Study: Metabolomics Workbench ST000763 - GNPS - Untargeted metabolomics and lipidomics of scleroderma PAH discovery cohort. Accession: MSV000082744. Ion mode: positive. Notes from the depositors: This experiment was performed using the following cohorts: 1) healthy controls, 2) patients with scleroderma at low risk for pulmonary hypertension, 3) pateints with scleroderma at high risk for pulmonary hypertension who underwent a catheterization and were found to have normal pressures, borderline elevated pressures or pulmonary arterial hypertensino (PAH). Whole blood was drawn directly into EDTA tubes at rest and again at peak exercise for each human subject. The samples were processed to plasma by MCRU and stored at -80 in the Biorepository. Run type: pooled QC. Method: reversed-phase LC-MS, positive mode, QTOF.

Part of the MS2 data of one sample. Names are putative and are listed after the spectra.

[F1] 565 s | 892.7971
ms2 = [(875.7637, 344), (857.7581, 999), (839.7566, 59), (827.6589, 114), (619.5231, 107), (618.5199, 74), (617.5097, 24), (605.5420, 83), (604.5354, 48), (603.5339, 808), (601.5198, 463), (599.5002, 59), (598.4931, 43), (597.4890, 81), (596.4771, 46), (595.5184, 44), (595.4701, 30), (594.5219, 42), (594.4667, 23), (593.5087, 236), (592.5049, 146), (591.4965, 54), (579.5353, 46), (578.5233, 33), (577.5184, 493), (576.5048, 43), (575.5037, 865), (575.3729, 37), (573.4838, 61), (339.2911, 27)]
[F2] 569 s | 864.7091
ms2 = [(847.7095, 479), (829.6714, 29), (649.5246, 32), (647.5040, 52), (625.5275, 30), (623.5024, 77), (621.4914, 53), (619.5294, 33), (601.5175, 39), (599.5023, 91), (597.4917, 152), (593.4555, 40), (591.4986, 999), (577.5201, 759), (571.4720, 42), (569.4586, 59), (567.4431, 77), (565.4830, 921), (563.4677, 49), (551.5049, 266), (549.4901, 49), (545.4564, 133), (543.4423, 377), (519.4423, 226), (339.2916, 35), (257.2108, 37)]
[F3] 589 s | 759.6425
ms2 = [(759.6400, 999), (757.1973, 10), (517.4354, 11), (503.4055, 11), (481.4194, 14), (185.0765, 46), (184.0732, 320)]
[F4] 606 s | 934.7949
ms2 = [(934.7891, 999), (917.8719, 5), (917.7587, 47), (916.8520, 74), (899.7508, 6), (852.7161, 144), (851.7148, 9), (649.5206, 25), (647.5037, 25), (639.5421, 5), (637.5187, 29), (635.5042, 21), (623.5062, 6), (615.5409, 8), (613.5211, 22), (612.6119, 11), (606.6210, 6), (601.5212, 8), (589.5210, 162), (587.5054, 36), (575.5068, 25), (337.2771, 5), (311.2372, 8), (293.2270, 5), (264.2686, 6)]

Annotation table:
F1 (892.7971): Likely formula C55H102O7 ([M+NH4]+, ion C55H106NO7+).
Peaks: 575.5037 C37H67O4+; 577.5184 C37H69O4+; 579.5353 C37H71O4+; 591.4965 C37H67O5+; 592.5049 C37H68O5+•; 603.5339 C39H71O4+; 857.7581 C55H101O6+ (loss of H2O + NH3)
F2 (864.7091): Composition C55H94NO6+; not identified further.
Peaks: 519.4423 C33H59O4+; 543.4423 C35H59O4+; 545.4564 C35H61O4+; 549.4901 C35H65O4+; 551.5049 C35H67O4+; 563.4677 C35H63O5+; 565.4830 C35H65O5+; 567.4431 C37H59O4+; 569.4586 C37H61O4+; 571.4720 C37H63O4+; 577.5201 C37H69O4+; 591.4986 C37H67O5+; 593.4555 C39H61O4+; 597.4917 C39H65O4+; 599.5023 C39H67O4+; 621.4914 C41H65O4+; 623.5024 C41H67O4+; 647.5040 C43H67O4+; 847.7095 C55H93NO5+•
F3 (759.6425): sphingomyelin; SM 38:1;O2; C43H87N2O6P; [M+H]+.
Peaks: 184.0732 C5H15NO4P+; 759.6400 C43H88N2O6P+ precursor
F4 (934.7949): Likely formula C60H100O6 ([M+NH4]+, ion C60H104NO6+).
Peaks: 311.2372 C22H31O+; 587.5054 C38H67O4+; 589.5210 C38H69O4+; 601.5212 C39H69O4+; 612.6119 C42H78NO+; 613.5211 C40H69O4+; 635.5042 C42H67O4+; 637.5187 C42H69O4+; 647.5037 C43H67O4+; 649.5206 C43H69O4+; 851.7148 C55H95O6+ (loss of C5H9N); 852.7161 C55H96O6+•; 917.7587 C60H101O6+ (loss of NH3); 934.7891 C60H104NO6+ precursor
